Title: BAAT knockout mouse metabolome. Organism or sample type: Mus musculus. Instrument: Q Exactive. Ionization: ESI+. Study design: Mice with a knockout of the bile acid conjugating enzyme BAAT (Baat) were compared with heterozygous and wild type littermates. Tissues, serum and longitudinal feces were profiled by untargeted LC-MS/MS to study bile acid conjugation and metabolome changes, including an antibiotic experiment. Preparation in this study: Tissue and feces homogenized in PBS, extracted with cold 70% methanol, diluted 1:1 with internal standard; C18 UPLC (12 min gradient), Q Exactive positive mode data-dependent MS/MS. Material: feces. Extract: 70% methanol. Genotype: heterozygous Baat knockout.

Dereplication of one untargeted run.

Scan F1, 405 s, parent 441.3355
strong (>30%): 95.086 [C7H11+] 98.984 107.085 [C8H11+] 145.029 [C9H5O2+] 149.096 [C10H13O+] 155.010 177.055 [C10H9O3+]
medium (5-30%): 105.070 [C8H9+] 119.086 [C9H11+] 265.155
ID: Ion formula C29H45O3+; adduct and structure open. (p = 1.00)

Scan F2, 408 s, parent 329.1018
strong (>30%): 148.052 [C9H8O2+•] 329.102 [C18H17O6+ precursor]
medium (5-30%): 67.054 [C5H7+] 81.070 [C6H9+] 95.085 [C7H11+] 137.060 [C8H9O2+ (C10H8O4 lost)] 279.232 297.075 [C17H13O5+ (CH4O lost)] 313.070 [C17H13O6+ (CH4 lost)] 314.078 [C17H14O6+•]
ID: C18H17O6+; most likely C18H16O6 as [M+H]+. No structure assigned. (p = 0.99).
Structure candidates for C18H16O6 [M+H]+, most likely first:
- 0.08 COc1ccc(C=C2Oc3cc(OC)cc(O)c3C2=O)c(OC)c1 (in silico)
- 0.04 COc1ccc(-c2coc3cc(OC)cc(O)c3c2=O)c(OC)c1
- 0.88 none of these

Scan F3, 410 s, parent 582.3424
strong (>30%): 146.060 [C9H8NO+] 192.065 [C10H10NO3+]
medium (5-30%): 174.055 [C10H8NO2+] 355.263 [C24H35O2+]
weak (<5%): 95.086 105.070 145.101 157.101 159.117 245.153
ID: C34H48NO7+; most likely C34H47NO7 as [M+H]+. No structure assigned. Likely class: Steroids and steroid derivatives. (p = 0.98).
Structure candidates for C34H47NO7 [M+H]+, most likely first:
- 0.17 CC(CCC(=O)O)C1CCC2C3C(O)CC4CC(OC(=O)CC5C(=O)Nc6ccccc65)CCC4(C)C3CC(O)C12C (in silico)
- 0.83 none of these

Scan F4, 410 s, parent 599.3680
strong (>30%): 146.060 [C9H8NO+] 192.065 [C10H10NO3+]
medium (5-30%): 67.054 [C5H7+] 81.070 [C6H9+] 119.086 [C9H11+] 154.859 167.001 174.055 [C10H8NO2+] 355.263 [C24H35O2+] 496.912
ID: C34H51N2O7+; most likely C34H47NO7 as [M+NH4]+. No structure assigned. (p = 0.96).
Structure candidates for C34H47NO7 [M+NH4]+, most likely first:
- 0.15 CC(CCC(=O)O)C1CCC2C3C(O)CC4CC(OC(=O)CC5C(=O)Nc6ccccc65)CCC4(C)C3CC(O)C12C (in silico)
- 0.85 none of these

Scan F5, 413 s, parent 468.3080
strong (>30%): 86.096 [C5H12N+] 104.107 [C5H14NO+] 184.073 [C5H15NO4P+] 468.308 [C22H47NO7P+ precursor]
medium (5-30%): 57.070 [C4H9+] 60.081 [C3H10N+] 71.073 98.984 [H4O4P+] 125.000 [C2H6O4P+] 450.300
ID: Level 3: LPC 14:0 | C22H46NO7P | [M+H]+.

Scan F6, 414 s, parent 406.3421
strong (>30%): 95.060 [C5H7N2+] 333.326 [C22H41N2+ (C2H3NO2 lost)] 360.337 [C23H42N3+ (CH2O2 lost)] 406.342 [C24H44N3O2+ precursor]
medium (5-30%): 83.060 [C4H7N2+] 122.071 [C6H8N3+] 362.353 [C23H44N3+ (CO2 lost)] 371.257
weak (<5%): 147.117 [C11H15+] 325.252
ID: C24H44N3O2+; most likely C24H43N3O2 as [M+H]+. No structure assigned. (p = 0.92).
Structure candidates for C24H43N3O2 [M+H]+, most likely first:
- 0.17 CCCCCCCCCCCCCCCCCC1NC(C(=O)O)Cc2[nH]cnc21 (in silico)
- 0.83 none of these

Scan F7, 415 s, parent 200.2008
strong (>30%): 200.201 [C12H26NO+ precursor]
medium (5-30%): 57.070 [C4H9+ (C8H17NO lost)] 71.049 [C4H7O+ (C8H19N lost)] 74.096 [C4H12N+ (C8H14O lost)] 88.076 [C4H10NO+ (C8H16 lost)] 130.159 [C8H20N+ (C4H6O lost)] 144.138 [C8H18NO+ (C4H8 lost)]
weak (<5%): 70.065 [C4H8N+ (C8H18O lost)] 75.100 109.142
ID: C12H26NO+; most likely C12H25NO as [M+H]+. No structure assigned. (p = 0.99).
Structure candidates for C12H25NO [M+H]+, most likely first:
- 0.47 N,N-dibutylbutanamide, CCCCN(CCCC)C(=O)CCC
- 0.53 none of these

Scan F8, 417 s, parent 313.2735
strong (>30%): 55.054 [C4H7+] 67.054 [C5H7+] 69.070 [C5H9+] 81.070 [C6H9+] 83.085 [C6H11+] 93.070 [C7H9+] 95.085 [C7H11+] 97.101 [C7H13+] 109.101 [C8H13+] 263.237 [C18H31O+ (CH6O2 lost)]
ID: Ion formula C19H37O3+; adduct and structure open. Likely class: Fatty Acyls. (p = 1.00)

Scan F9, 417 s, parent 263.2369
strong (>30%): 67.054 [C5H7+ (C13H24O lost)] 81.070 [C6H9+ (C12H22O lost)] 95.086 [C7H11+ (C11H20O lost)] 109.101 [C8H13+ (C10H18O lost)] 245.226 [C18H29+ (H2O lost)] 263.237 [C18H31O+ precursor]
medium (5-30%): 79.054 [C6H7+ (C12H24O lost)] 93.070 [C7H9+ (C11H22O lost)] 107.086 [C8H11+ (C10H20O lost)] 149.132 [C11H17+ (C7H14O lost)]
ID: Ion formula C18H31O+; adduct and structure open. Likely class: Fatty Acyls. (p = 1.00)

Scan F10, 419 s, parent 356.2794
strong (>30%): 81.070 [C6H9+] 95.086 [C7H11+] 356.280 [C20H38NO4+ precursor]
medium (5-30%): 55.054 [C4H7+] 60.045 [C2H6NO+] 67.054 [C5H7+] 69.070 [C5H9+] 109.101 [C8H13+] 296.259 [C18H34NO2+ (C2H4O2 lost)] 314.269 [C18H36NO3+ (C2H2O lost)]
ID: Ion formula C20H38NO4+; adduct and structure open. (p = 1.00)

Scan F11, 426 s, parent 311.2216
strong (>30%): 55.018 [C3H3O+] 55.054 [C4H7+] 67.054 [C5H7+] 69.070 [C5H9+] 79.054 [C6H7+] 81.070 [C6H9+] 93.070 [C7H9+] 95.085 [C7H11+] 109.101 [C8H13+] 125.096 [C8H13O+ (C10H18O3 lost)]
ID: Ion formula C18H31O4+; adduct and structure open. (p = 1.00)

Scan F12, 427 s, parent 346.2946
strong (>30%): 67.054 [C5H7+] 69.070 [C5H9+] 81.070 [C6H9+] 93.070 [C7H9+] 95.085 [C7H11+] 109.101 [C8H13+] 121.101 [C9H13+] 279.232 [C18H31O2+ (CH9NO2 lost)] 297.243 [C18H33O3+ (CH7NO lost)]
medium (5-30%): 261.222 [C18H29O+ (CH11NO3 lost)]
ID: C19H40NO4+; most likely C19H36O4 as [M+NH4]+. No structure assigned. (p = 0.94)

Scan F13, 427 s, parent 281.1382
strong (>30%): 133.065 [C9H9O+ (C6H12O4 lost)]
medium (5-30%): 55.054 [C4H7+] 67.054 [C5H7+] 69.070 [C5H9+] 81.070 [C6H9+] 95.085 [C7H11+ (C8H10O5 lost)] 105.070 [C8H9+ (C7H12O5 lost)] 107.085 [C8H11+ (C7H10O5 lost)] 109.101 [C8H13+ (C7H8O5 lost)]
weak (<5%): 79.054 [C6H7+]
ID: Ion formula C15H21O5+; adduct and structure open. (p = 0.96)

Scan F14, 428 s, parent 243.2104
strong (>30%): 243.210 [C18H27+ precursor]
medium (5-30%): 95.085 [C7H11+ (C11H16 lost)] 105.070 [C8H9+ (C10H18 lost)] 119.086 [C9H11+ (C9H16 lost)] 121.101 [C9H13+ (C9H14 lost)] 131.086 [C10H11+ (C8H16 lost)] 133.101 [C10H13+ (C8H14 lost)] 145.101 [C11H13+ (C7H14 lost)] 147.117 [C11H15+ (C7H12 lost)] 161.132 [C12H17+ (C6H10 lost)]
ID: Ion formula C18H27+; adduct and structure open. (p = 1.00)

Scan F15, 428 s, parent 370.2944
strong (>30%): 60.045 [C2H6NO+] 81.070 [C6H9+] 370.295 [C21H40NO4+ precursor]
medium (5-30%): 55.054 [C4H7+] 67.054 [C5H7+] 69.070 [C5H9+] 93.070 [C7H9+] 95.085 [C7H11+] 109.101 [C8H13+] 328.284 [C19H38NO3+ (C2H2O lost)]
ID: Ion formula probably C21H40NO4+. (p = 0.57)

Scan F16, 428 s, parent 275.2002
strong (>30%): 67.054 [C5H7+] 79.054 [C6H7+ (C12H20O2 lost)] 105.070 [C8H9+ (C10H18O2 lost)] 149.096 [C10H13O+ (C8H14O lost)] 275.200 [C18H27O2+ precursor]
medium (5-30%): 55.054 [C4H7+] 81.070 [C6H9+ (C12H18O2 lost)] 107.049 [C7H7O+ (C11H20O lost)] 107.086 [C8H11+ (C10H16O2 lost)] 119.085 [C9H11+ (C9H16O2 lost)]
ID: Ion formula C18H27O2+; adduct and structure open. Likely class: Fatty Acyls. (p = 1.00)

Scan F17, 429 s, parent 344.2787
strong (>30%): 55.054 [C4H7+] 71.085 [C5H11+] 83.085 [C6H11+] 97.101 [C7H13+] 99.080 [C6H11O+] 125.096 [C8H13O+] 203.128 [C10H19O4+ (C9H19N lost)] 277.216 [C18H29O2+ (CH9NO2 lost)] 309.242 [C19H33O3+ (H2O + NH3 lost)]
medium (5-30%): 151.112 [C10H15O+ (C9H23NO3 lost)]
ID: Ion formula C19H38NO4+; adduct and structure open. (p = 0.97)

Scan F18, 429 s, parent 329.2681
strong (>30%): 67.054 [C5H7+] 69.070 [C5H9+] 81.070 [C6H9+] 95.085 [C7H11+] 109.101 [C8H13+] 261.221 [C18H29O+ (CH8O3 lost)] 279.232 [C18H31O2+ (CH6O2 lost)]
medium (5-30%): 55.054 [C4H7+] 93.070 [C7H9+] 123.117 [C9H15+]
ID: Ion formula C19H37O4+; adduct and structure open. (p = 1.00)

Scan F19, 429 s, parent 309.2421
strong (>30%): 55.054 [C4H7+] 67.054 [C5H7+] 71.085 [C5H11+] 79.054 [C6H7+] 81.070 [C6H9+] 93.070 [C7H9+] 99.080 [C6H11O+] 107.085 [C8H11+] 151.112 [C10H15O+ (C9H18O2 lost)] 277.216 [C18H29O2+ (CH4O lost)]
ID: Ion formula C19H33O3+; adduct and structure open. (p = 1.00)

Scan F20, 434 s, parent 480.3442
strong (>30%): 104.107 [C5H14NO+] 480.344 [C24H51NO6P+ precursor]
medium (5-30%): 60.081 [C3H10N+] 86.096 [C5H12N+] 125.000 [C2H6O4P+] 184.073 [C5H15NO4P+]
weak (<5%): 71.073 98.984 126.022 462.267
ID: Ion formula C24H51NO6P+; adduct and structure open. (p = 1.00)
